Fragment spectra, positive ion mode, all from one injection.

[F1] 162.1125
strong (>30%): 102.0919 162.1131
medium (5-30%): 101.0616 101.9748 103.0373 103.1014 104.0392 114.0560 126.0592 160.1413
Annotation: Ion formula probably C7H16NO3+. It comes off at 0.3 min.
Fragment ions: 102.0919 = C5H12NO+; 103.0373 = C4H7O3+; 162.1131 = C7H16NO3+ precursor

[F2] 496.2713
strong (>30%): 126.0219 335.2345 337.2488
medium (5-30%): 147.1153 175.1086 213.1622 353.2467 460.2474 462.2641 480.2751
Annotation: Ion formula C26H42NO6S+; adduct and structure open. Likely class: Steroids and steroid derivatives. It comes off at 5.2 min.
Fragment ions: 126.0219 = C2H8NO3S+; 147.1153 = C11H15+; 213.1622 = C16H21+; 335.2345 = C24H31O+; 337.2488 = C24H33O+; 460.2474 = C26H38NO4S+

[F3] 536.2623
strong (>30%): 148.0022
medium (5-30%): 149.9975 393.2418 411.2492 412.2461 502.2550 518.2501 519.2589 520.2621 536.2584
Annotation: C26H43NNaO7S+; most likely C26H43NO7S as [M+Na]+. No structure assigned. Likely class: Steroids and steroid derivatives. It comes off at 5.3 min.
Fragment ions: 149.9975 = C5H5NNaOS+; 518.2501 = C26H41NNaO6S+; 536.2584 = C26H43NNaO7S+ precursor

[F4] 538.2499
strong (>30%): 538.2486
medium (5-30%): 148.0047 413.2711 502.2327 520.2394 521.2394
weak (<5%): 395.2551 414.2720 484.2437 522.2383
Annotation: Formula only (level 4): ion C27H34FN7O2P+; adduct uncertain. It comes off at 6.5 min.

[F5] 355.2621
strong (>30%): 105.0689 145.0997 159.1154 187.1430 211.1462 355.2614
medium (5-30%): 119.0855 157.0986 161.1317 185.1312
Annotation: Ion formula probably C24H35O2+. Likely class: Steroids and steroid derivatives. It comes off at 6.8 min.
Fragment ions: 105.0689 = C8H9+; 119.0855 = C9H11+; 145.0997 = C11H13+; 159.1154 = C12H15+; 161.1317 = C12H17+; 185.1312 = C14H17+; 211.1462 = C16H19+; 355.2614 = C24H35O2+ precursor

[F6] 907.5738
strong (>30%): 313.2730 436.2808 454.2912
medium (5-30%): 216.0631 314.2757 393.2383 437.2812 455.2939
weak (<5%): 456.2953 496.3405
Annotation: Ion formula C42H89N2O14P2+; adduct and structure open. Likely class: Glycerophospholipids. It comes off at 8.6 min.

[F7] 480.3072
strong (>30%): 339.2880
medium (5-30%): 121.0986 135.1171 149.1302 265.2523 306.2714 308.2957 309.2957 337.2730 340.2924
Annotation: lysophosphatidylethanolamine; LPE 18:1; C23H46NO7P; [M+H]+. The chain is known only by its carbons and double bonds. It comes off at 8.7 min.
Fragment ions: 135.1171 = C10H15+; 265.2523 = C18H33O+; 308.2957 = C20H38NO+; 337.2730 = C21H37O3+; 339.2880 = C21H39O3+

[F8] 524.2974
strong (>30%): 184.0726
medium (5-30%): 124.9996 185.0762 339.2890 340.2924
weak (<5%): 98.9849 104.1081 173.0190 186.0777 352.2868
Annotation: Lipid LPS 18:1 (C24H46NO9P, [M+H]+); chains and positions are not fixed. It comes off at 8.7 min.
Fragment ions: 124.9996 = C2H6O4P+; 339.2890 = C21H39O3+

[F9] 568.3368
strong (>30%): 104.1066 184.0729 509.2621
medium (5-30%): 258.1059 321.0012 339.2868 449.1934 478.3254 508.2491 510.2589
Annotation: Ion formula C28H52NNaO7P+; adduct and structure open. Likely class: Glycerophospholipids. This ion alone may not settle the call. It comes off at 8.8 min.
Fragment ions: 104.1066 = C5H14NO+; 509.2621 = C25H43NaO7P+; 510.2589 = C24H42NNaO7P+

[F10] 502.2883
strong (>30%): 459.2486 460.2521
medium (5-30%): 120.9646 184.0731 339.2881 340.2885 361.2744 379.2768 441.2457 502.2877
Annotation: Ion formula C23H46NNaO7P+; adduct and structure open. Likely class: Glycerophospholipids. It comes off at 8.9 min.
Fragment ions: 379.2768 = C21H40NaO4+; 459.2486 = C21H41NaO7P+; 502.2877 = C23H46NNaO7P+ precursor

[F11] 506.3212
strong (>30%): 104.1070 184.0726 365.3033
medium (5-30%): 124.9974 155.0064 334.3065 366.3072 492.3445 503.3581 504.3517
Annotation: Ion formula probably C25H49NO7P+. Likely class: Glycerophospholipids. It comes off at 9.1 min.
Fragment ions: 104.1070 = C5H14NO+; 334.3065 = C22H40NO+; 365.3033 = C23H41O3+

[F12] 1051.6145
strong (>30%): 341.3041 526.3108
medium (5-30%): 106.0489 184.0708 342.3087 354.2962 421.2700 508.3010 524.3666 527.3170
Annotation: Ion formula C48H97N2O18P2+; adduct and structure open. Likely class: Glycerophospholipids. It comes off at 9.3 min.
Fragment ions: 106.0489 = C3H8NO3+; 354.2962 = C21H40NO3+

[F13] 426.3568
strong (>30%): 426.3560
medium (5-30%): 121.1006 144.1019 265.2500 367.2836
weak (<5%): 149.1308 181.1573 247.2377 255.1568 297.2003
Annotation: Ion formula C25H48NO4+; adduct and structure open. Likely class: Fatty Acyls. It comes off at 9.4 min.
Fragment ions: 121.1006 = C9H13+; 144.1019 = C7H14NO2+; 149.1308 = C11H17+; 181.1573 = C12H21O+; 255.1568 = C14H23O4+; 265.2500 = C18H33O+; 367.2836 = C22H39O4+; 426.3560 = C25H48NO4+ precursor

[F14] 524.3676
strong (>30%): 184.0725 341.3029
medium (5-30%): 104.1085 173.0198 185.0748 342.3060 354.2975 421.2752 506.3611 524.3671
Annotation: Ion formula C26H55NO7P+; adduct and structure open. Likely class: Glycerophospholipids. It comes off at 10.0 min.
Fragment ions: 173.0198 = C3H10O6P+; 341.3029 = C21H41O3+; 354.2975 = C21H40NO3+; 506.3611 = C26H53NO6P+; 524.3671 = C26H55NO7P+ precursor

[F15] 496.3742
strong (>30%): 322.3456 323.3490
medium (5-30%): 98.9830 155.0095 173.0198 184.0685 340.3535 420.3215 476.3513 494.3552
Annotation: Ion formula C25H55NO6P+; adduct and structure open. Likely class: Glycerophospholipids. It comes off at 10.4 min.
Fragment ions: 98.9830 = H4O4P+; 155.0095 = C3H8O5P+; 173.0198 = C3H10O6P+; 322.3456 = C22H44N+; 340.3535 = C22H46NO+; 420.3215 = C22H47NO4P+

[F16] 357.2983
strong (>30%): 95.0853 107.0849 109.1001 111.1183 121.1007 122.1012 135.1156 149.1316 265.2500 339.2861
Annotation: Ion formula C21H41O4+; adduct and structure open. It comes off at 10.7 min.
Fragment ions: 95.0853 = C7H11+; 107.0849 = C8H11+; 109.1001 = C8H13+; 121.1007 = C9H13+; 135.1156 = C10H15+; 149.1316 = C11H17+; 265.2500 = C18H33O+; 339.2861 = C21H39O3+

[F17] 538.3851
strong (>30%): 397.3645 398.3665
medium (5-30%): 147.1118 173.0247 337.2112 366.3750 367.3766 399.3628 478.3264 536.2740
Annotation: Lipid: LPE 22:0 (C27H56NO7P, [M+H]+). It comes off at 10.9 min.
Fragment ions: 337.2112 = C16H34O5P+; 397.3645 = C25H49O3+; 478.3264 = C24H49NO6P+

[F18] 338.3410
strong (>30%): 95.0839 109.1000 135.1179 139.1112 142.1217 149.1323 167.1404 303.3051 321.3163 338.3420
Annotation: Lipid FA 22:1 amide (C22H43NO, [M+H]+); chains and positions are not fixed. It comes off at 12.3 min.
Fragment ions: 95.0839 = C7H11+; 109.1000 = C8H13+; 139.1112 = C9H15O+; 142.1217 = C8H16NO+; 149.1323 = C11H17+; 303.3051 = C22H39+; 321.3163 = C22H41O+; 338.3420 = C22H44NO+ precursor

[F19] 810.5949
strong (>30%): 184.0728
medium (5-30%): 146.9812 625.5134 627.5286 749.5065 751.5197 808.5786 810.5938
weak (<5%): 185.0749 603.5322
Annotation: C46H85NO8P+; most likely C46H84NO8P as [M+H]+. No structure assigned. Likely class: Glycerophospholipids. It comes off at 12.4 min.
Fragment ions: 603.5322 = C39H71O4+; 751.5197 = C43H76O8P+; 810.5938 = C46H85NO8P+ precursor

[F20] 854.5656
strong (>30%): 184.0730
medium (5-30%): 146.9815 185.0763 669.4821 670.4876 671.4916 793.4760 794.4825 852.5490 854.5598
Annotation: C50H81NO8P+; most likely C50H80NO8P as [M+H]+. No structure assigned. Likely class: Glycerophospholipids. It comes off at 12.9 min.

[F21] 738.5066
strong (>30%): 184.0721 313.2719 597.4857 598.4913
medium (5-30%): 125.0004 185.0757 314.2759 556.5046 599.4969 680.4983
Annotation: Ion formula C41H73NO8P+; adduct and structure open. Likely class: Glycerophospholipids. It comes off at 12.9 min.
Fragment ions: 125.0004 = C2H6O4P+; 313.2719 = C19H37O3+; 556.5046 = C37H66NO2+; 597.4857 = C39H65O4+; 680.4983 = C39H71NO6P+

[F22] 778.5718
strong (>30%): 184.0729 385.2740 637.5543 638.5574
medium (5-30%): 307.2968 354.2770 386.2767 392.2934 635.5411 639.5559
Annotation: Ion formula C45H81NO7P+; adduct and structure open. Likely class: Glycerophospholipids. It comes off at 13.8 min.
Fragment ions: 307.2968 = C21H39O+; 385.2740 = C25H37O3+; 635.5411 = C43H71O3+; 637.5543 = C43H73O3+

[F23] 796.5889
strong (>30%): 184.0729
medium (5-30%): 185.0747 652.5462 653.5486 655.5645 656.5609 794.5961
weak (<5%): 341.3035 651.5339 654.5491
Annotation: Ion formula C45H83NO8P+; adduct and structure open. Likely class: Glycerophospholipids. It comes off at 14.0 min.
Fragment ions: 341.3035 = C21H41O3+; 655.5645 = C43H75O4+; 656.5609 = C42H74NO4+

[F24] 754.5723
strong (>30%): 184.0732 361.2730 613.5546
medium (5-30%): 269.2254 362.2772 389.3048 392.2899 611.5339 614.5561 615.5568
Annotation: Ion formula C43H81NO7P+; adduct and structure open. Likely class: Glycerophospholipids. It comes off at 14.1 min.
Fragment ions: 269.2254 = C20H29+; 361.2730 = C23H37O3+; 389.3048 = C25H41O3+; 613.5546 = C41H73O3+

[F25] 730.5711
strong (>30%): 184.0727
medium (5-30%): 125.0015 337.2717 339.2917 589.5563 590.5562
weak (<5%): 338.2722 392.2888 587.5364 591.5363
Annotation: Ion formula C41H81NO7P+; adduct and structure open. Likely class: Glycerophospholipids. It comes off at 14.1 min.
Fragment ions: 337.2717 = C21H37O3+; 392.2888 = C20H43NO4P+; 589.5563 = C39H73O3+; 590.5562 = C35H77NO3P+; 591.5363 = C38H71O4+

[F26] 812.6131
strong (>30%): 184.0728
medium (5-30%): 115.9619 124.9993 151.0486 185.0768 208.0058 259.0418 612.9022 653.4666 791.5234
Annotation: [M+H]+ of PC 38:3, C46H86NO8P (rule-based lipid annotation). Only the total of carbons and double bonds is known. It comes off at 14.8 min.
Fragment ions: 124.9993 = C2H6O4P+

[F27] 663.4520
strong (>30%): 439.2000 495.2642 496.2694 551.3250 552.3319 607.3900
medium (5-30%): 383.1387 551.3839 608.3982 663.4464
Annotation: Tentative: Tris(2,4-di-tert-butylphenyl)phosphate (C42H63O4P, [M+H]+), CC(C)(C)c1ccc(OP(=O)(Oc2ccc(C(C)(C)C)cc2C(C)(C)C)Oc2ccc(C(C)(C)C)cc2C(C)(C)C)c(C(C)(C)C)c1, or a close isomer. Belongs to Organic acids and derivatives / Organic phosphoric acids and derivatives. It comes off at 14.8 min.
Fragment ions: 383.1387 = C22H24O4P+; 439.2000 = C26H32O4P+; 495.2642 = C30H40O4P+; 551.3250 = C34H48O4P+; 607.3900 = C38H56O4P+; 663.4464 = C42H64O4P+ precursor

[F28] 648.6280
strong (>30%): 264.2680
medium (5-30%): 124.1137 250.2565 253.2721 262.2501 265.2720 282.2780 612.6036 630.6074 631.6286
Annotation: Cer 18:1;O2/24:1, C42H81NO3, [M+H]+; ceramide by its class-specific fragments. It comes off at 15.0 min.
Fragment ions: 262.2501 = C18H32N+; 264.2680 = C18H34N+; 282.2780 = C18H36NO+; 612.6036 = C42H78NO+

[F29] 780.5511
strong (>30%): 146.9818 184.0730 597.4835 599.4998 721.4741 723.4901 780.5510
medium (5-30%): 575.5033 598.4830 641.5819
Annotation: Ion formula C42H80NNaO8P+; adduct and structure open. Likely class: Glycerophospholipids. It comes off at 16.3 min.
Fragment ions: 146.9818 = C2H5NaO4P+; 641.5819 = C41H78NaO3+; 721.4741 = C39H71NaO8P+; 723.4901 = C39H73NaO8P+; 780.5510 = C42H80NNaO8P+ precursor

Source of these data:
Organism: Mus musculus
Instrument: maXis
Preparation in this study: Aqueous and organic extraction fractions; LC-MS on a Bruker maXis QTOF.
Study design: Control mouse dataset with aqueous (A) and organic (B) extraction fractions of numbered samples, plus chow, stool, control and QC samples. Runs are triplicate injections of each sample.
Extract: aqueous
Title: Mouse dataset
